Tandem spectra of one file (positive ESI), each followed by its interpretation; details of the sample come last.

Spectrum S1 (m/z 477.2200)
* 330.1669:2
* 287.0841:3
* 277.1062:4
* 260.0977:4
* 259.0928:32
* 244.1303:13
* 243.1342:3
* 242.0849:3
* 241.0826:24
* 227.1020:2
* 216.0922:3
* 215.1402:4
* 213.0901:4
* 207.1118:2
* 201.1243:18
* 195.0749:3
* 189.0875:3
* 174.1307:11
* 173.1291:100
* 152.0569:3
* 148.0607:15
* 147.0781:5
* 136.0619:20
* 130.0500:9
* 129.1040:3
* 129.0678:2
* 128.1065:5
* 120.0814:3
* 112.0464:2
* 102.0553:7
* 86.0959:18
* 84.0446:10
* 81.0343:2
Likely formula C19H32N4O10 ([M+H]+, ion C19H33N4O10+). Estimated probability 0.92. RT = 163 s.
Fragment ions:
  84.0446: C4H6NO+
  86.0959: C5H12N+
  102.0553: C4H8NO2+
  128.1065: C7H14NO+
  130.0500: C5H8NO3+
  136.0619: C7H8N2O+•
  148.0607: C5H10NO4+
  173.1291: C8H17N2O2+
  213.0901: C14H13O2+
  241.0826: C10H13N2O5+
  259.0928: C10H15N2O6+

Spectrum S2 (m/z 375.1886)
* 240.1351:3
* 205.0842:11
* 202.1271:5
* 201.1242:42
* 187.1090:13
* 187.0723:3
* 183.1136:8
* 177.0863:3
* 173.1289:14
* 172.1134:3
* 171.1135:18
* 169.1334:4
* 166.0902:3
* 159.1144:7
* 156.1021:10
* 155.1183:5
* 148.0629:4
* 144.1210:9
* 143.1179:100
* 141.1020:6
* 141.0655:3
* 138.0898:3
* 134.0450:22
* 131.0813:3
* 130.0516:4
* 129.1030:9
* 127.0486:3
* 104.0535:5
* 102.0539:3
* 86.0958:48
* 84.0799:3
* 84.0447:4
Likely formula C15H26N4O7 ([M+H]+, ion C15H27N4O7+). Likely class: Polypeptides. Estimated probability 0.97. RT = 115 s.
Fragment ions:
  86.0958: C5H12N+
  134.0450: C4H8NO4+
  141.1020: C7H13N2O+
  143.1179: C7H15N2O+
  155.1183: C8H15N2O+
  156.1021: C8H14NO2+
  169.1334: C9H17N2O+
  173.1289: C8H17N2O2+
  187.1090: C11H13N3+•
  205.0842: C10H11N3O2+•

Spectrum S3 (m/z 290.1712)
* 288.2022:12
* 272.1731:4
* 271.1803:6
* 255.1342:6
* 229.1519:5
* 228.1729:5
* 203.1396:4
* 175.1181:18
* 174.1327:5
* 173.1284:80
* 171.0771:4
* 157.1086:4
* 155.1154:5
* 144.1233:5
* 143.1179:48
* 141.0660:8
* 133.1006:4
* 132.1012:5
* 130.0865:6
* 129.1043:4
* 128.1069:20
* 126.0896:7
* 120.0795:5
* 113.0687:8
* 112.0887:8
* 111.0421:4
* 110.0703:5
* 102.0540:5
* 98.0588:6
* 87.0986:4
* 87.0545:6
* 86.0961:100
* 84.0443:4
Likely formula C12H23N3O5 ([M+H]+, ion C12H24N3O5+). Estimated probability 0.95. RT = 110 s.
Fragment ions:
  84.0443: C4H6NO+
  86.0961: C5H12N+
  87.0545: C3H7N2O+
  102.0540: C4H8NO2+
  110.0703: C5H8N3+
  120.0795: C8H10N+
  128.1069: C7H14NO+
  130.0865: C6H12NO2+
  132.1012: C6H14NO2+
  133.1006: C10H13+
  141.0660: C6H9N2O2+
  143.1179: C7H15N2O+
  173.1284: C8H17N2O2+
  203.1396: C9H19N2O3+
  255.1342: C12H19N2O4+

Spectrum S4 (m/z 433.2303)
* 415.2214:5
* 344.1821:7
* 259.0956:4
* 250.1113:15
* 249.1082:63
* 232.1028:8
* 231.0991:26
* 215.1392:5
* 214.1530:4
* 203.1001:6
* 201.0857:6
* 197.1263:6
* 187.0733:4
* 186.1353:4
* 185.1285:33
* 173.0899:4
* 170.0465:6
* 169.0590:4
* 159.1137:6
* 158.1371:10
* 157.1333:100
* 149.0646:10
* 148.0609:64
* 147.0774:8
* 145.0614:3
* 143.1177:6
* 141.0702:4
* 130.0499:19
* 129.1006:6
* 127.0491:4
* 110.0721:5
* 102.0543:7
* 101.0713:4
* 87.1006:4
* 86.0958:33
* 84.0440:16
Likely formula C18H32N4O8 ([M+H]+, ion C18H33N4O8+). Estimated probability 0.98. RT = 145 s.
Fragment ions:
  84.0440: C4H6NO+
  86.0958: C5H12N+
  102.0543: C4H8NO2+
  130.0499: C5H8NO3+
  143.1177: C7H15N2O+
  148.0609: C5H10NO4+
  157.1333: C8H17N2O+
  185.1285: C9H17N2O2+
  201.0857: C8H13N2O4+
  215.1392: C10H19N2O3+
  231.0991: C12H13N3O2+•
  249.1082: C9H17N2O6+

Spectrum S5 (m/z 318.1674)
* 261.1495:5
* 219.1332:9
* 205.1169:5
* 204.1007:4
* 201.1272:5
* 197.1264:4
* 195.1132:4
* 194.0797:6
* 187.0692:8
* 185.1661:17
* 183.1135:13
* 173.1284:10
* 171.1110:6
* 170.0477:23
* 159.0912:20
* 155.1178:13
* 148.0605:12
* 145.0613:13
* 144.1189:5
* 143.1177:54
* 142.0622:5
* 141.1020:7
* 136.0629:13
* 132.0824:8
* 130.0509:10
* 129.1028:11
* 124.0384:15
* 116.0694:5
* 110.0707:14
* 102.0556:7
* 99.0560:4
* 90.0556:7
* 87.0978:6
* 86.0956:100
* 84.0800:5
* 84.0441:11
Likely formula C13H23N3O6 ([M+H]+, ion C13H24N3O6+). Estimated probability 0.93. RT = 109 s.
Possible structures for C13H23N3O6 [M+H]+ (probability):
  Gly-Leu-Glu, CC(C)CC(NC(=O)CN)C(=O)NC(CCC(=O)O)C(=O)O, p=0.07
  Leu-Gly-Glu, CC(C)CC(N)C(=O)NCC(=O)NC(CCC(=O)O)C(=O)O, p=0.07
  Leu-Asp-Ala, CC(C)CC(N)C(=O)NC(CC(=O)O)C(=O)NC(C)C(=O)O, p=0.05
  Gly-Ile-Glu, CCC(C)C(NC(=O)CN)C(=O)NC(CCC(=O)O)C(=O)O, p=0.03
  something else, p=0.78
Fragment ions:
  84.0441: C4H6NO+
  84.0800: C5H10N+
  86.0956: C5H12N+
  90.0556: C3H8NO2+
  99.0560: C4H7N2O+
  102.0556: C4H8NO2+
  110.0707: C5H8N3+
  116.0694: C5H10NO2+
  124.0384: C6H6NO2+
  129.1028: C6H13N2O+
  136.0629: C7H8N2O+•
  141.1020: C7H13N2O+
  143.1177: C7H15N2O+
  145.0613: C5H9N2O3+
  148.0605: C5H10NO4+
  155.1178: C8H15N2O+
  159.0912: C10H11N2+
  170.0477: C10H6N2O+•
  173.1284: C8H17N2O2+
  194.0797: C10H12NO3+
  195.1132: C10H15N2O2+
  204.1007: C12H14NO2+
  205.1169: C8H17N2O4+
  219.1332: C9H19N2O4+

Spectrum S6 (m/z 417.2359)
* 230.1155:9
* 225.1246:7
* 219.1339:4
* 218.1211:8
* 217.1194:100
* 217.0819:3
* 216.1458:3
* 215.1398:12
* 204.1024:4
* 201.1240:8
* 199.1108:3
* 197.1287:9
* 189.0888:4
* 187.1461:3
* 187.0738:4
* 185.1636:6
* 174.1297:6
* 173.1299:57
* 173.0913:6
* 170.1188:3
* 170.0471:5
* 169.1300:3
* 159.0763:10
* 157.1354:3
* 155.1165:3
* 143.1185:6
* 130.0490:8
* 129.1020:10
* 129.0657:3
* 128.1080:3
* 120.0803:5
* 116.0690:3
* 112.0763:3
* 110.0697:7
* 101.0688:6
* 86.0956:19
Likely formula C18H32N4O7 ([M+H]+, ion C18H33N4O7+). Estimated probability 0.94. RT = 158 s.
Fragment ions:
  86.0956: C5H12N+
  120.0803: C8H10N+
  129.1020: C6H13N2O+
  130.0490: C5H8NO3+
  143.1185: C7H15N2O+
  159.0763: C6H11N2O3+
  173.0913: C7H13N2O3+
  185.1636: C10H21N2O+
  197.1287: C10H17N2O2+
  201.1240: C9H17N2O3+
  204.1024: C12H14NO2+
  215.1398: C10H19N2O3+
  217.1194: C12H15N3O+•

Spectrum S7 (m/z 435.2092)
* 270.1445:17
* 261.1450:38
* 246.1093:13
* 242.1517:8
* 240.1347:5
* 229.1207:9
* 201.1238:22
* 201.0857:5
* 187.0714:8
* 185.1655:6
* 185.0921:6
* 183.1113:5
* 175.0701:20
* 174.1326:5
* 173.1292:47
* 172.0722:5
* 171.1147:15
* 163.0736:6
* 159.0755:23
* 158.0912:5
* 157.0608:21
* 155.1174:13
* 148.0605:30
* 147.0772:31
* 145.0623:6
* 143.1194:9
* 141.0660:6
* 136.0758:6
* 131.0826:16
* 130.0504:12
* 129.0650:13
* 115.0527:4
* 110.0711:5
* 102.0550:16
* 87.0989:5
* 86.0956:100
Likely formula C17H30N4O9 ([M+H]+, ion C17H31N4O9+). Likely class: Polypeptides. Estimated probability 0.94. RT = 115 s.
Fragment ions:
  86.0956: C5H12N+
  102.0550: C4H8NO2+
  110.0711: C5H8N3+
  129.0650: C5H9N2O2+
  130.0504: C5H8NO3+
  136.0758: C8H10NO+
  141.0660: C6H9N2O2+
  148.0605: C5H10NO4+
  155.1174: C8H15N2O+
  157.0608: C6H9N2O3+
  158.0912: C6H12N3O2+
  159.0755: C6H11N2O3+
  172.0722: C6H10N3O3+
  175.0701: C6H11N2O4+
  185.0921: C8H13N2O3+
  185.1655: C10H21N2O+
  187.0714: C7H11N2O4+
  201.0857: C8H13N2O4+
  201.1238: C9H17N2O3+
  240.1347: C11H18N3O3+
  261.1450: C11H21N2O5+
  270.1445: C12H20N3O4+

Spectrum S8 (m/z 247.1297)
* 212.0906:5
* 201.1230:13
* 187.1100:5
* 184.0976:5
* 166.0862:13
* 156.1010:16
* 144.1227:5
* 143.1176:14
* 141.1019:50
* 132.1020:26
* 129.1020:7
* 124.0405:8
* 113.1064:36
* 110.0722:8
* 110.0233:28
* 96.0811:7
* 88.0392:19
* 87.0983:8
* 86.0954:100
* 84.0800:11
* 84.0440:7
Level 3: C10H18N2O5 | [M+H]+ | aspartylleucine or isomer | C(N)(CC(=O)O)C(=O)NC(CC(C)C)C(=O)O. RT = 115 s.
Fragment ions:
  84.0440: C4H6NO+
  84.0800: C5H10N+
  86.0954: C5H12N+
  88.0392: C3H6NO2+
  110.0233: C5H4NO2+
  113.1064: C6H13N2+
  129.1020: C6H13N2O+
  132.1020: C6H14NO2+
  141.1019: C7H13N2O+
  143.1176: C7H15N2O+
  156.1010: C8H14NO2+
  166.0862: C9H12NO2+
  201.1230: C9H17N2O3+
  212.0906: C10H14NO4+

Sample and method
Organism or sample type: Kyphosus hawaiiensis
Instrument: maXis
Preparation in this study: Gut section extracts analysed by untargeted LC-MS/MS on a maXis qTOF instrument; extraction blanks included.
Material: pyloric caeca
Setting: wild-caught
Treatment: wild diet
Project: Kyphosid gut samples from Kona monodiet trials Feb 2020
Keywords: fish, seaweed, digestion, metabolomics
